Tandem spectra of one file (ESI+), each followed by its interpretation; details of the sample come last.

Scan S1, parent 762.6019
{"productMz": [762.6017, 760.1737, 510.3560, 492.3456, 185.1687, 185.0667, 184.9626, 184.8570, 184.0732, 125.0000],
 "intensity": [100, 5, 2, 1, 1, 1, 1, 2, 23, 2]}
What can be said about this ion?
[M+H]+ of PC 34:0, C42H84NO8P (rule-based lipid annotation). Only the total of carbons and double bonds is known. Elutes at 7.2 min.
Annotated peaks: 125.0000 C2H6O4P+; 184.0732 C5H15NO4P+; 492.3456 C25H51NO6P+; 510.3560 C25H53NO7P+; 762.6017 precursor

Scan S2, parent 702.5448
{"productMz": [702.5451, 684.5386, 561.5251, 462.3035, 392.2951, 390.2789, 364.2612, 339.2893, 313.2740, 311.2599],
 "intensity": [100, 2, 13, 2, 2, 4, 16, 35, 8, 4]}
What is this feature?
C39H77NO7P+; most likely C39H76NO7P as [M+H]+. No structure assigned. Elutes at 7.2 min.
Annotated peaks: 311.2599 C19H35O3+; 313.2740 C19H37O3+; 339.2893 C21H39O3+; 390.2789 C20H41NO4P+; 392.2951 C20H43NO4P+; 561.5251 C37H69O3+; 702.5451 precursor

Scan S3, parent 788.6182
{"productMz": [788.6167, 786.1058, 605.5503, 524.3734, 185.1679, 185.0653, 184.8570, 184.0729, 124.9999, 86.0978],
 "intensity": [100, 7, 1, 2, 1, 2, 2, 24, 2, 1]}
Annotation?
Lipid: PC 36:1 (C44H86NO8P, [M+H]+). Elutes at 7.2 min.
Annotated peaks: 124.9999 C2H6O4P+; 184.0729 C5H15NO4P+; 524.3734 C26H55NO7P+; 605.5503 C39H73O4+; 788.6167 precursor

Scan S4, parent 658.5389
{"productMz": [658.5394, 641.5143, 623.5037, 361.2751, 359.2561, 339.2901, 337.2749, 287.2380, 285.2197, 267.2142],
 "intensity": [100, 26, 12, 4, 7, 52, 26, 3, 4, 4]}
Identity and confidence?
Fragments are those of a diacylglycerol. Mass fits DG 38:6, C41H68O5, as [M+NH4]+. Elutes at 7.3 min.
Annotated peaks: 285.2197 C20H29O+; 287.2380 C20H31O+; 337.2749 C21H37O3+; 339.2901 C21H39O3+; 359.2561 C23H35O3+; 361.2751 C23H37O3+; 623.5037 C41H67O4+ (loss of H2O + NH3); 641.5143 C41H69O5+ (loss of NH3); 658.5394 precursor

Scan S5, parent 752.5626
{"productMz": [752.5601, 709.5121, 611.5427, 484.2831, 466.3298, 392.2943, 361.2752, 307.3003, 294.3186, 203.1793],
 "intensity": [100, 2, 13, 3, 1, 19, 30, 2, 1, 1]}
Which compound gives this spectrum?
[M+H]+ of PE O-38:5, C43H78NO7P. Elutes at 7.4 min.
Annotated peaks: 203.1793 C15H23+; 307.3003 C21H39O+; 361.2752 C23H37O3+; 484.2831 C25H43NO6P+; 611.5427 C41H71O3+; 709.5121 C41H74O7P+ (loss of C2H5N); 752.5601 precursor

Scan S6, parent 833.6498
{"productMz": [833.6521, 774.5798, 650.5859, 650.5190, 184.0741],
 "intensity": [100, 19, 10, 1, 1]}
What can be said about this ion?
[M+Na]+ of SM 42:3;O2, C47H91N2O6P. Elutes at 7.4 min.
Annotated peaks: 774.5798 C44H82NNaO6P+ (loss of C3H9N); 833.6521 precursor

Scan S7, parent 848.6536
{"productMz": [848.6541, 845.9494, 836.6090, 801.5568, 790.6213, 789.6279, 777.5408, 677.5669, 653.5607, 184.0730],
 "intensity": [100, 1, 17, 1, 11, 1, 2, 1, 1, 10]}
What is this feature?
Level 3: PC O-42:6 | C50H90NO7P | [M+H]+. Elutes at 7.4 min.
Annotated peaks: 184.0730 C5H15NO4P+; 653.5607 C40H78O4P+; 790.6213 C48H87O6P+•; 848.6541 precursor

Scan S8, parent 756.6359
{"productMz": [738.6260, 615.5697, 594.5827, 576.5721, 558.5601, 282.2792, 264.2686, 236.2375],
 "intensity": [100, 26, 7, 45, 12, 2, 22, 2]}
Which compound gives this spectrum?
C44H86NO8+; most likely C44H85NO8 as [M+H]+. No structure assigned. Likely class: Sphingolipids. Elutes at 7.4 min.
Annotated peaks: 264.2686 C18H34N+; 558.5601 C38H72NO+; 576.5721 C38H74NO2+; 594.5827 C38H76NO3+; 615.5697 C41H75O3+; 738.6260 C44H84NO7+ (loss of H2O)

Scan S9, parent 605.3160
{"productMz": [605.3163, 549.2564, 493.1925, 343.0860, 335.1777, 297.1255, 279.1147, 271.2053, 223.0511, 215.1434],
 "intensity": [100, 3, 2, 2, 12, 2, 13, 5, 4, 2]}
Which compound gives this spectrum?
Neutral formula C33H50O6P2 ([M+H]+); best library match Bis (2,4-di-tert-butylphenyl) pentaerythritol diphosphite, SMILES CC(C)(C)c1ccc(OP2OCC3(CO2)COP(Oc2ccc(C(C)(C)C)cc2C(C)(C)C)OC3)c(C(C)(C)C)c1. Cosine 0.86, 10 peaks. Elutes at 7.5 min.
Annotated peaks: 215.1434 C15H19O+; 223.0511 C11H12O3P+; 271.2053 C19H27O+; 279.1147 C15H20O3P+; 335.1777 C19H28O3P+; 605.3163 precursor

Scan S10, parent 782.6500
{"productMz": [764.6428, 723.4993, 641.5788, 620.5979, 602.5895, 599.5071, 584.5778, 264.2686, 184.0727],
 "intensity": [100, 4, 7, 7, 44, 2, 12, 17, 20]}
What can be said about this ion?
C46H88NO8+; most likely C46H87NO8 as [M+H]+. No structure assigned. Likely class: Sphingolipids. Elutes at 7.5 min.
Annotated peaks: 184.0727 C9H12O4+•; 264.2686 C18H34N+; 584.5778 C40H74NO+; 602.5895 C40H76NO2+; 620.5979 C40H78NO3+; 764.6428 C46H86NO7+ (loss of H2O)

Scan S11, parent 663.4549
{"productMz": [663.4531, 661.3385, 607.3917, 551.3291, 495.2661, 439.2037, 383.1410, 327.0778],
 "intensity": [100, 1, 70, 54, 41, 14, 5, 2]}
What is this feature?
[M+H]+ of Tris(2,4-di-tert-butylphenyl)phosphate (C42H63O4P); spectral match. CC(C)(C)c1ccc(OP(=O)(Oc2ccc(C(C)(C)C)cc2C(C)(C)C)Oc2ccc(C(C)(C)C)cc2C(C)(C)C)c(C(C)(C)C)c1. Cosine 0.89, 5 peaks. Elutes at 7.6 min.
Annotated peaks: 383.1410 C22H24O4P+; 439.2037 C26H32O4P+; 495.2661 C30H40O4P+; 551.3291 C34H48O4P+; 607.3917 C38H56O4P+ (loss of C4H8); 663.4531 precursor

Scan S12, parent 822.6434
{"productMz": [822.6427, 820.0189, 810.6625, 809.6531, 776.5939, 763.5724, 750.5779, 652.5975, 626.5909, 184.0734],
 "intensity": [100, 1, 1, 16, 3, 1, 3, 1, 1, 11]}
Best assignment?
ether phosphatidylcholine; PC O-40:5; C48H88NO7P; [M+H]+. Elutes at 7.7 min.
Annotated peaks: 184.0734 C5H15NO4P+; 750.5779 C44H81NO6P+ (loss of C4H8O); 776.5939 C46H83NO6P+ (loss of C2H6O); 822.6427 precursor

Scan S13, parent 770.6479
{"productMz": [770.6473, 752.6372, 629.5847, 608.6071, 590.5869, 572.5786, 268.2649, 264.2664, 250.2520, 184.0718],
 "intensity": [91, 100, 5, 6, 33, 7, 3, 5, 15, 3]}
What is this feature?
C45H88NO8+; most likely C45H87NO8 as [M+H]+. No structure assigned. Likely class: Sphingolipids. Elutes at 7.7 min.
Annotated peaks: 250.2520 C17H32N+; 572.5786 C39H74NO+; 590.5869 C39H76NO2+; 629.5847 C42H77O3+; 752.6372 C45H86NO7+ (loss of H2O); 770.6473 precursor

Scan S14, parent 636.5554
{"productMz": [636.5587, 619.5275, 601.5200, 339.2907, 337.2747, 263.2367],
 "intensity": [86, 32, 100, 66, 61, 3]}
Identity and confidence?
diacylglycerol; DG 18:1_18:2; C39H70O5; [M+NH4]+. Chain lengths come from the fragments; sn-positions and double-bond positions are open. Elutes at 7.7 min.
Annotated peaks: 337.2747 C21H37O3+; 339.2907 C21H39O3+; 601.5200 C39H69O4+ (loss of H2O + NH3); 619.5275 C39H71O5+ (loss of NH3); 636.5587 precursor

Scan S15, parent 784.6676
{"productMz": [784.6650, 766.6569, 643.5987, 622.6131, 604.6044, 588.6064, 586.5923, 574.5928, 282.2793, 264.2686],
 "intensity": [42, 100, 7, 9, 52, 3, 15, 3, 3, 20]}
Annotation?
C46H90NO8+; most likely C46H89NO8 as [M+H]+. No structure assigned. Likely class: Sphingolipids. Elutes at 8.0 min.
Annotated peaks: 264.2686 C18H34N+; 586.5923 C40H76NO+; 604.6044 C40H78NO2+; 622.6131 C40H80NO3+; 643.5987 C43H79O3+; 766.6569 C46H88NO7+ (loss of H2O); 784.6650 precursor

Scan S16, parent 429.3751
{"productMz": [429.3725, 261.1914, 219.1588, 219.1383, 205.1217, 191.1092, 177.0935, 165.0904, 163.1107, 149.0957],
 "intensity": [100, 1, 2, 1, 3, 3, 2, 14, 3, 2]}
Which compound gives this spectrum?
Ion formula C29H49O2+; adduct and structure open. Likely class: Prenol lipids. Elutes at 8.0 min.
Possible structures (probability): Cc1c(C)c2c(c(C)c1O)C=CC(C)(CCCC(C)CCCC(C)CCCC(C)C)O2 as [M+H]+, p=12%; Tocopherylquinone, CC1=C(C)C(=O)C(CCC(C)(O)CCCC(C)CCCC(C)CCCC(C)C)=C(C)C1=O as [M+H-H2O]+, p=9%; Cc1c(C)c2c(c(C)c1O)CCC(C)(CCCC(C)CCCC(C)CCCC(C)(C)O)O2 as [M+H-H2O]+, p=4%; 13-hydroxy-alpha-tocopherol, Cc1c(C)c2c(c(C)c1O)CCC(C)(CCCC(C)CCCC(C)CCCC(C)CO)O2 as [M+H-H2O]+, p=3%; none of these, p=72%
Annotated peaks: 149.0957 C10H13O+; 163.1107 C11H15O+; 165.0904 C10H13O2+; 205.1217 C13H17O2+; 219.1383 C14H19O2+; 429.3725 precursor

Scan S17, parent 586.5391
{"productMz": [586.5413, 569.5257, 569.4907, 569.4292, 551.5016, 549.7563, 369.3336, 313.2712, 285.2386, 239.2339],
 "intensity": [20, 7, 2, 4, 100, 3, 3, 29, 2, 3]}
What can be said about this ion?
Head-group and chain ions give diacylglycerol: DG 16:0_16:0, C35H68O5, [M+NH4]+. Elutes at 8.0 min.
Annotated peaks: 551.5016 C35H67O4+ (loss of H2O + NH3); 586.5413 precursor

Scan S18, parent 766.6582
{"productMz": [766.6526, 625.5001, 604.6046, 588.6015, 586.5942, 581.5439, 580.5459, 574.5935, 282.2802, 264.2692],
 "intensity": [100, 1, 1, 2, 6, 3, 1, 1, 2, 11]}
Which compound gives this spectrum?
C46H88NO7+; most likely C46H89NO8 as [M+H-H2O]+. No structure assigned. Elutes at 8.0 min.
Annotated peaks: 264.2692 C18H34N+; 282.2802 C18H36NO+; 574.5935 C39H76NO+; 586.5942 C40H76NO+; 604.6046 C40H78NO2+; 625.5001 C37H69O7+; 766.6526 precursor

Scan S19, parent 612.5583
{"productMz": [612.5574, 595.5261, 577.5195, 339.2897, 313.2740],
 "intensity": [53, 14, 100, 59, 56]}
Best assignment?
[M+NH4]+ of DG 16:0_18:1, C37H70O5 (rule-based lipid annotation). Elutes at 8.0 min.
Annotated peaks: 313.2740 C19H37O3+; 339.2897 C21H39O3+; 577.5195 C37H69O4+ (loss of H2O + NH3); 595.5261 C37H71O5+ (loss of NH3); 612.5574 precursor

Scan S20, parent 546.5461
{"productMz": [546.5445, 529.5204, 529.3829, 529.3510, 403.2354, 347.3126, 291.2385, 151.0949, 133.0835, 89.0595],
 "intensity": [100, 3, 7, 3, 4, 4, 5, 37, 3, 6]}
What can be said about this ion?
Not annotated. Elutes at 8.1 min.

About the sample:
Run details: run type: pooled QC
Title: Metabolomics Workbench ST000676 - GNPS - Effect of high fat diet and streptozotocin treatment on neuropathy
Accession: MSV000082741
